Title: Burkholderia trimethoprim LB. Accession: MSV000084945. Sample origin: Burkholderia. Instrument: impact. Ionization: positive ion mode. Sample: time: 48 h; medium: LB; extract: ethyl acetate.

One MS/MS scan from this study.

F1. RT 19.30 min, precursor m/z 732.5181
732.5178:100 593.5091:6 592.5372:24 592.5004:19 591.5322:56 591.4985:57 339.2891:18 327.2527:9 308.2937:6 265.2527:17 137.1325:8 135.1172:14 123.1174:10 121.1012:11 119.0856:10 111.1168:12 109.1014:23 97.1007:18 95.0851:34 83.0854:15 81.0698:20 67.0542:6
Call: The ion is C39H75NO9P+. Estimated probability 0.93.
Peak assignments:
- 732.5178 = C39H75NO9P+ (precursor)
- 591.5322 = C38H71O4+
- 591.4985 = C37H67O5+
- 339.2891 = C21H39O3+
- 327.2527 = C19H35O4+
- 308.2937 = C20H38NO+
- 265.2527 = C18H33O+
- 137.1325 = C10H17+
- 135.1172 = C10H15+
- 123.1174 = C9H15+
- 121.1012 = C9H13+
- 119.0856 = C9H11+
- 111.1168 = C8H15+
- 109.1014 = C8H13+
- 97.1007 = C7H13+
- 95.0851 = C7H11+
- 83.0854 = C6H11+
- 81.0698 = C6H9+
- 67.0542 = C5H7+
